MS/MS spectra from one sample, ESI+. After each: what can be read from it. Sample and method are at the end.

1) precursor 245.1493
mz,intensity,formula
130.0499,999,C5H8NO3+ from *C(CCC(N)=O)C(=O)O
84.0444,357,C4H6NO+
129.0658,283,C5H9N2O2+
147.0764,271,C5H11N2O3+ from *NC(CCC(N)=O)C(=O)O
83.0603,137,C4H7N2+
116.1068,102,C6H14NO+ from *NC(=O)CCCCC
71.0856,94,C5H11+ from *CCCCC
99.0804,91,C6H11O+ from *C(=O)CCCCC
101.0710,87,C4H9N2O+
Annotation: [M+H]+ of C11H20N2O4; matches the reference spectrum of CCCCCC(=O)NC(CCC(N)=O)C(=O)O. A positional isomer or stereoisomer could give the same spectrum.

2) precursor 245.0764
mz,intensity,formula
125.0342,999,C5H5N2O2+
209.0552,911,C9H9N2O4+
191.0442,681,C9H7N2O3+
155.0448,650,C6H7N2O3+
179.0442,312,C8H7N2O3+
163.0496,302,C8H7N2O2+
167.0446,300,C7H7N2O3+
148.0389,188,C8H6NO2+
100.0390,132,C4H6NO2+
82.0285,109,C4H4NO+
120.0440,109,C7H6NO+
166.0494,94,C8H8NO3+
245.0769,91,C9H13N2O6+ (precursor)
139.0498,88,C6H7N2O2+
70.0157,83,
151.0512,59,
84.0443,55,C4H6NO+
195.0870,53,
112.0391,46,C5H6NO2+
96.0441,40,C5H6NO+
Annotation: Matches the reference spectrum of Pseudouridine. Formula C9H12N2O6, ion [M+H]+, structure C1(O)C(CO)OC(c2cnc(O)nc2O)C1O. (Nucleosides, nucleotides, and analogues > Nucleoside and nucleotide analogues).

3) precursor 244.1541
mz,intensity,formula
86.0965,999,C5H12N+
68.9903,73,
55.9347,52,
Annotation: Composition C12H22NO4+; not identified further. Class: Carboxylic acids and derivatives.

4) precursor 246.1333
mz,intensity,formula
83.0856,999,C6H11+
214.1076,529,C10H16NO4+
111.0806,430,C7H11O+
157.0862,408,C8H13O3+
168.1021,373,C9H14NO2+
189.1121,332,C9H17O4+
186.1126,331,C9H16NO3+
175.0968,330,C8H15O4+
76.0394,252,C2H6NO2+
139.0752,206,C8H11O2+
69.0700,164,C5H9+
55.0545,116,C4H7+
195.1034,46,
143.1063,44,C8H15O2+
Annotation: Level 3: related to the [M+H]+ ion of Suberyl glycine, O=C(O)CCCCCCC(=O)NCC(=O)O, with +CH2 (+14.0157 Da). 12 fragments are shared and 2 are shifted. Ion C11H20NO5+, neutral C11H19NO5. Reads as one more CH2 (methylated form or homolog). The formula is firmer than the structure. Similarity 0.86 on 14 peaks.

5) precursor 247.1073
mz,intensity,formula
201.1026,999,C12H13N2O+
188.0709,934,C11H10NO2+
151.0757,585,
205.0975,520,C11H13N2O2+
195.1021,496,
130.0652,488,C9H8N+
229.1226,429,
195.0656,297,
229.0978,177,C13H13N2O2+
159.0907,170,C10H11N2+
203.1057,165,
194.1183,148,
237.9082,140,
214.1087,139,
57.0335,127,
69.9063,118,
Annotation: [M+H]+ of C13H14N2O3. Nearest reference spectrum N-Acetyltryptophan, CC(O)=NC(Cc1c[nH]c2ccccc12)C(=O)O; the fit is partial, so an isomer is as likely. Class: Carboxylic acids and derivatives. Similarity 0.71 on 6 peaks.

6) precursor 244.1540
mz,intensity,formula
85.0283,999,C4H5O2+
194.1171,751,C11H16NO2+
244.1529,417,C12H22NO4+ (precursor)
196.0955,329,
195.0868,201,
69.9510,143,
185.0800,98,C9H13O4+
115.0322,75,
100.0755,64,C5H10NO+
208.0955,56,
60.0809,49,C3H10N+
83.0492,47,C5H7O+
Annotation: Level 3: CAR 5:1 | C12H21NO4 | [M+H]+. Double-bond position and branching are not determined.

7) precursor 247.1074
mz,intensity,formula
136.0757,999,C8H10NO+ from *NC(=O)Cc1ccccc1
84.0444,958,C4H6NO+
91.0542,623,C7H7+ benzyl/tropylium
130.0498,445,C5H8NO3+ from *C(CCC(N)=O)C(=O)O
83.0603,123,C4H7N2+
101.0709,97,C4H9N2O+
129.0656,94,C5H9N2O2+
102.0549,57,C4H8NO2+
Annotation: C13H16N2O4, seen as [M+H-H2O]+; assigned to Phenylacetylglutamine, NC(=O)CCC(NC(=O)Cc1ccccc1)C(=O)O. Class: Carboxylic acids and derivatives.
Structure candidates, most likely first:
- 0.90 Phenylacetylglutamine, NC(=O)CCC(NC(=O)Cc1ccccc1)C(=O)O as [M+H-H2O]+
- 0.07 Antineoplaston A10, O=C1CCC(NC(=O)Cc2ccccc2)C(=O)N1 as [M+H]+
- 0.03 not listed

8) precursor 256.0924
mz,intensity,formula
256.0921,999,C10H14N3O5+ (precursor)
196.0714,649,C8H10N3O3+
210.0870,435,C9H12N3O3+
150.0658,151,C7H8N3O+
164.0817,109,C8H10N3O+
194.1169,91,
114.0659,67,C4H8N3O+
Annotation: Likely formula C10H13N3O5 ([M+H]+, ion C10H14N3O5+).

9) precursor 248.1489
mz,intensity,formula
85.0284,999,C4H5O2+
194.1173,955,C11H16NO2+
237.9067,543,
248.1486,535,C11H22NO5+ (precursor)
195.9122,525,
213.9222,428,
70.0500,400,
84.9598,300,
196.1537,246,
194.9378,178,
195.1035,128,
193.9321,109,
195.1392,107,
195.0870,106,
70.0674,94,
196.1706,94,
195.1740,86,
103.0388,84,C4H7O3+
143.8816,81,
193.9887,63,
70.0617,53,
189.0758,50,C8H13O5+
Annotation: acylcarnitine; CAR 4:0;O; C11H21NO5; [M+H]+.

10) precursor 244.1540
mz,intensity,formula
85.0286,999,C4H5O2+
244.1547,240,C12H22NO4+ (precursor)
195.0650,239,
185.0812,177,C9H13O4+
195.0869,144,
83.0493,131,C5H7O+
194.1178,86,C11H16NO2+
Annotation: Lipid: CAR 5:1 (C12H21NO4, [M+H]+). The chain is known only by its carbons and double bonds.

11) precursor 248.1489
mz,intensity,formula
85.0283,999,C4H5O2+
194.1168,656,C11H16NO2+
248.1486,486,C11H22NO5+ (precursor)
195.0872,154,
237.9077,111,
103.0388,87,C4H7O3+
194.9419,82,
60.0810,81,C3H10N+
189.0754,58,C8H13O5+
70.0492,58,
195.9119,56,
84.9594,53,
Annotation: CAR 4:0;O, C11H21NO5, [M+H]+; acylcarnitine by its class-specific fragments. The places of the oxygens and of any double bond are not determined.

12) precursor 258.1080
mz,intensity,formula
126.0660,999,C5H8N3O+
84.0443,526,C4H6NO+
130.0497,245,C5H8NO3+
194.9406,115,
241.0810,79,C10H13N2O5+
129.0655,60,C5H9N2O2+
Annotation: Likely formula C10H15N3O5 ([M+H]+, ion C10H16N3O5+).
Structure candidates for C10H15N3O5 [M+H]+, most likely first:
- 0.26 5-Methylcytidine, Cc1cn(C2OC(CO)C(O)C2O)c(=O)nc1N
- 0.05 N4-methylcytidine, CNc1ccn(C2OC(CO)C(O)C2O)c(=O)n1
- 0.69 not listed

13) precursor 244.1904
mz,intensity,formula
226.1795,999,C13H24NO2+
180.1740,283,C12H22N+
163.1479,192,C12H19+
83.0851,189,C6H11+
97.1010,140,C7H13+
81.0699,127,C6H9+
95.0855,119,C7H11+
67.0542,77,C5H7+
69.0698,77,C5H9+
195.1374,75,C12H19O2+
107.0851,66,C8H11+
55.0544,58,C4H7+
Annotation: Likely formula C13H25NO3 ([M+H]+, ion C13H26NO3+). Class: Fatty Acyls.
Structure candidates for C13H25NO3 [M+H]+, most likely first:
- 0.21 13-amino-13-oxotridecanoic acid, NC(=O)CCCCCCCCCCCC(=O)O (in silico)
- 0.79 not listed

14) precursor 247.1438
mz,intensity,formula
188.0708,999,C11H10NO2+
60.0811,602,C3H10N+ protonated trimethylamine
146.0602,583,C9H8NO+
144.0811,85,C10H10N+
118.0650,77,C8H8N+ from *c1c[nH]c2ccccc12
70.0793,59,
247.1436,55,C14H19N2O2+ (precursor)
Annotation: C14H18N2O2, seen as [M+H]+. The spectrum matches Hypaphorine, C[N+](C)(C)C(Cc1c[nH]c2ccccc12)C(=O)[O-] (MSI level 2). Belongs to Carboxylic acids and derivatives. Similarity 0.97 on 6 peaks.

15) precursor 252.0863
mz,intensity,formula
177.0549,999,C10H9O3+
145.0286,444,C9H5O2+
117.0338,83,C8H5O+
149.0602,44,C9H9O2+
Annotation: Composition C12H14NO5+; not identified further.

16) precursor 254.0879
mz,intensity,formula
254.0877,999,C9H12N5O4+ (precursor)
206.0672,688,C8H8N5O2+
236.0775,422,C9H10N5O3+
190.0720,347,C8H8N5O+
194.0670,250,C7H8N5O2+
144.1024,199,
218.0667,144,C9H8N5O2+
193.0591,132,C7H7N5O2+•
98.9840,116,
163.0611,84,C7H7N4O+
192.0511,82,C7H6N5O2+
193.9298,82,
195.0872,72,C8H11N4O2+
194.0490,61,
177.0651,60,
194.9776,45,
178.0719,44,C7H8N5O+
195.9304,42,
195.0321,35,
Annotation: Likely formula C9H11N5O4 ([M+H]+, ion C9H12N5O4+). Class: Pteridines and derivatives.
Structure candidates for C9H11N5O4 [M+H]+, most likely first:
- 0.30 Neopterin, Nc1nc(O)c2nc(C(O)C(O)CO)cnc2n1
- 0.25 Nc1nc2nc(C(O)C(O)CO)cnc2c(=O)[nH]1
- 0.45 not listed

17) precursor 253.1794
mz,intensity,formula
253.1791,999,C15H25O3+ (precursor)
95.0856,912,C7H11+
81.0700,700,C6H9+
98.9842,443,
235.1694,386,C15H23O2+
85.0648,366,C5H9O+
109.1016,362,C8H13+
67.0544,348,C5H7+
137.0957,340,C9H13O+
83.0855,331,C6H11+
71.0491,296,C4H7O+
69.0700,270,C5H9+
225.1851,244,C14H25O2+
93.0699,233,C7H9+
195.1741,226,C13H23O+
57.0702,224,C4H9+
79.0543,209,C6H7+
107.0856,196,C8H11+
57.0338,184,C3H5O+
123.1166,173,C9H15+
133.1008,170,C10H13+
135.1165,169,C10H15+
105.0697,165,C8H9+
121.1011,162,C9H13+
99.0805,149,C6H11O+
91.0542,147,C7H7+
119.0855,140,C9H11+
71.0857,121,C5H11+
Annotation: Composition C15H25O3+; not identified further.

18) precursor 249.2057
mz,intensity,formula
59.0494,999,C3H7O+
57.0701,135,C4H9+
115.1116,60,C7H15O+
Annotation: Likely formula C13H28O4 ([M+H]+, ion C13H29O4+). Class: Organooxygen compounds.
Structure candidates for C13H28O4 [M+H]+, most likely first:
- 0.11 Tri(propylene glycol) butyl ether, CCCCOCC(C)OCC(C)OCC(C)O
- 0.04 2-[2-(2-butoxypropoxy)propoxy]propan-1-ol, CCCCOC(C)COC(C)COC(C)CO
- 0.03 3-[3-(3-butoxypropoxy)propoxy]propan-1-ol, CCCCOCCCOCCCOCCCO
- 0.82 not listed

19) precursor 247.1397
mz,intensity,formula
247.1400,999,C9H19N4O4+ (precursor)
188.0919,380,C8H14NO4+
175.1192,364,C6H15N4O2+
70.0653,299,C4H8N+
116.0707,214,C5H10NO2+
115.0868,143,C5H11N2O+
187.1083,104,C8H15N2O3+
60.0560,95,
142.0860,71,C7H12NO2+
112.0869,67,C5H10N3+
72.0809,55,C4H10N+
144.1020,53,C7H14NO2+
193.9301,51,
158.0925,50,C6H12N3O2+
90.0550,48,C3H8NO2+
113.0712,45,C5H9N2O+
194.1172,36,
130.0975,35,C5H12N3O+
194.9774,33,
71.0493,22,C4H7O+
74.0237,20,C2H4NO2+
195.9131,17,
196.9328,16,
Annotation: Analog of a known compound (CCC(=O)NC(CCCN=C(N)N)C(=O)O); mass difference +15.9949, +O. 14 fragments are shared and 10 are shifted. That gives C9H18N4O4 ([M+H]+). Reads as an extra oxygen (hydroxylated or oxidized form). The link is tentative.

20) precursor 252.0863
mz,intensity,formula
177.0545,999,C10H9O3+
145.0284,484,C9H5O2+
117.0335,101,C8H5O+
98.9839,55,
149.0597,48,C9H9O2+
Annotation: Composition C12H14NO5+; not identified further.

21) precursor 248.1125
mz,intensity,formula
248.1125,999,C10H18NO6+ (precursor)
85.0284,918,C4H5O2+
60.0811,217,C3H10N+
144.1018,151,C7H14NO2+
138.0914,115,C8H12NO+
101.0596,84,C5H9O2+
184.0970,79,C9H14NO3+
150.0913,65,C9H12NO+
204.1230,59,C9H18NO4+
202.1078,54,C9H16NO4+
84.0444,40,C4H6NO+
166.0861,37,C9H12NO2+
Annotation: [M+H]+ of CAR 3:1;O2, C10H17NO6 (rule-based lipid annotation). The places of the oxygens and of any double bond are not determined.

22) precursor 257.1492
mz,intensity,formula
130.0500,999,C5H8NO3+
84.0446,411,C4H6NO+
257.1501,391,C12H21N2O4+ (precursor)
147.0766,302,C5H11N2O3+
83.0856,257,C6H11+
111.0805,237,C7H11O+
129.0659,229,C5H9N2O2+
128.1072,113,C7H14NO+
240.1237,108,C12H18NO4+
83.0605,107,C4H7N2+
101.0711,100,C4H9N2O+
55.0546,89,C4H7+
Annotation: Likely formula C12H20N2O4 ([M+H]+, ion C12H21N2O4+). Class: Carboxylic acids and derivatives.
Structure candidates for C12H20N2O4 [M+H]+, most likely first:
- 0.17 N(2)-[(2E)-3-methylhex-2-enoyl]-glutamine, CCCC(C)=CC(=O)NC(CCC(N)=O)C(=O)O
- 0.06 5-amino-2-(hept-2-enoylamino)-5-oxopentanoic acid, CCCCC=CC(=O)NC(CCC(N)=O)C(=O)O (in silico)
- 0.77 not listed
